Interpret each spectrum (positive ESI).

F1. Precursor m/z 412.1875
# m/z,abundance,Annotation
236.1102,100,C13H18NOS+ (C6H12N2O4 lost)
237.1129,10,
238.1061,8,C12H16NO4+ (C7H14N2OS lost)
250.1252,33,C14H20NOS+ (C5H10N2O4 lost)
251.1292,10,
252.1277,5,
265.1365,6,C14H21N2OS+ (C5H9NO4 lost)
293.1302,8,
-> [M+H]+ of C19H29N3O5S: Lipothiazole D, CC(C)CCCCCc1nc(C=CC(=O)NCC(=O)NC(CO)C(=O)O)cs1, or an isomer much like it. Elutes at 589 s.
Candidates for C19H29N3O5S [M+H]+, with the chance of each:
  0.99 Lipothiazole D, CC(C)CCCCCc1nc(C=CC(=O)NCC(=O)NC(CO)C(=O)O)cs1
  0.01 other

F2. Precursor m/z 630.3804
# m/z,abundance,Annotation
250.1259,88,C14H20NOS+
251.1302,13,
266.1218,15,C14H20NO2S+
268.1365,27,C14H22NO2S+
278.1201,15,C15H20NO2S+
296.1321,10,C15H22NO3S+
334.1473,10,
386.2158,11,C23H32NO2S+
440.2238,32,C26H34NO3S+ (C10H22O3 lost)
441.2268,9,
458.2341,97,C26H36NO4S+ (C10H20O2 lost)
459.2367,24,
460.2322,11,
576.3494,9,C36H50NO3S+ (3 H2O lost)
594.3596,25,C36H52NO4S+ (2 H2O lost)
595.3622,10,
612.3698,100,C36H54NO5S+ (H2O lost)
613.3728,32,
-> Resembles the [M+H]+ spectrum of Thuggacin A (CC=C(C)C=C(C)C(O)C(C)C(O)C(O)C1CC=CC=CC(O)CC(O)C(C)c2nc(cs2)C=C(CCCCCC)C(=O)O1, m/z 632.3616); the precursor differs by +CH2 -O. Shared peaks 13, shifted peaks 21. Formula C36H55NO6S, [M+H]+. The formula is firmer than the structure. Elutes at 896 s.

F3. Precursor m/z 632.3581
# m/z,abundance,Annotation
222.0951,19,C12H16NOS+
250.1258,100,C14H20NOS+
251.1282,29,
278.1215,47,
304.1349,9,
396.2012,14,
424.1938,12,C22H32O6S+•
425.1989,9,
442.2023,21,C25H32NO4S+ (C10H22O3 lost)
460.2135,18,C25H34NO5S+ (C10H20O2 lost)
466.2935,10,C29H40NO4+ (C6H14O3S lost)
560.3242,10,
578.3262,10,
596.3377,33,C35H50NO5S+ (2 H2O lost)
597.3372,11,
614.3485,22,C35H52NO6S+ (H2O lost)
615.3477,9,
630.3431,10,
-> Ion C35H54NO7S+, likely [M+H]+ of C35H53NO7S; structure open. Elutes at 731 s.

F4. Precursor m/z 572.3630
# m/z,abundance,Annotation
183.1478,9,
199.1804,48,C11H23N2O+
200.1842,9,
201.1231,9,C9H17N2O3+
211.1449,13,C11H19N2O2+
213.1237,10,C10H17N2O3+
214.1619,9,
217.1349,11,C13H17N2O+
227.1750,78,C12H23N2O2+
228.1785,16,
247.1279,100,C10H19N2O5+
251.1466,20,
326.2444,17,C17H32N3O3+
342.2043,10,
344.1844,9,
346.1955,58,
347.1996,13,
459.2817,10,
-> Ion C27H50N5O8+, likely [M+H]+ of C27H49N5O8; structure open. Class: Carboxylic acids and derivatives. Elutes at 310 s.

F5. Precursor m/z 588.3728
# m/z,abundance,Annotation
199.1797,9,C11H23N2O+
211.1435,9,C11H19N2O2+
217.1337,32,C13H17N2O+
218.1370,4,
227.1758,5,C12H23N2O2+
244.1300,5,C10H18N3O4+
245.1279,41,C14H17N2O2+
246.1308,9,
265.1547,22,C14H21N2O3+
344.1986,7,
358.2117,5,C20H28N3O3+
362.2068,100,C19H28N3O4+
363.2101,21,
475.2914,7,C25H39N4O5+ (C6H11NO lost)
-> Ion C31H50N5O6+, likely [M+H]+ of C31H49N5O6; structure open. Elutes at 386 s.
Candidates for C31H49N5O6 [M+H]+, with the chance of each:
  0.07 CC(C)CC(N)C(=O)NC(CC(C)C)C(=O)N1CCCC1C(=O)NC(Cc1ccccc1)C(=O)NC(C(=O)O)C(C)C (in silico)
  0.04 CCC(C)C(N)C(=O)NC(C(=O)N1CCCC1C(=O)NC(Cc1ccccc1)C(=O)NC(C(=O)O)C(C)C)C(C)CC (in silico)
  0.89 other

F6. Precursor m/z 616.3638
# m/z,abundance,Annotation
250.1258,88,C14H20NOS+
251.1289,12,
266.1212,7,C14H20NO2S+
268.1358,33,C14H22NO2S+
278.1202,12,C15H20NO2S+
296.1307,11,C15H22NO3S+
354.1892,8,
372.1963,9,
426.2082,30,C25H32NO3S+ (C10H22O3 lost)
427.2117,10,
444.2192,100,C25H34NO4S+ (C10H20O2 lost)
445.2216,29,
562.3329,10,C35H48NO3S+ (3 H2O lost)
580.3434,21,C35H50NO4S+ (2 H2O lost)
581.3455,9,
598.3541,54,C35H52NO5S+ (H2O lost)
599.3577,22,
600.3600,11,
-> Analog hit: Thuggacin A | CC=C(C)C=C(C)C(O)C(C)C(O)C(O)C1CC=CC=CC(O)CC(O)C(C)c2nc(cs2)C=C(CCCCCC)C(=O)O1 | [M+H]+ | delta -15.9949 | -O. 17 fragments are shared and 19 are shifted. That gives C35H53NO6S ([M+H]+). Most simply one oxygen fewer (a deoxy form), position undetermined. Elutes at 872 s.

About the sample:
Organism: Sorangium cellulosum
Mass spectrometer: maXis 4G
Preparation in this study: Culture extracts (pools of three biological replicates) and medium blank extracts; LC-MS on maXis 4G qTOF, auto-MS2 versus SPL-MS2 acquisition.
Method: SPL-MS2
Extract: culture extract
Medium: P medium
Strain: So ceGT47
Dataset: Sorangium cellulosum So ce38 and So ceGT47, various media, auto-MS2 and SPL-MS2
Keywords: myxobacteria, Sorangium cellulosum, SPL-MS2
MassIVE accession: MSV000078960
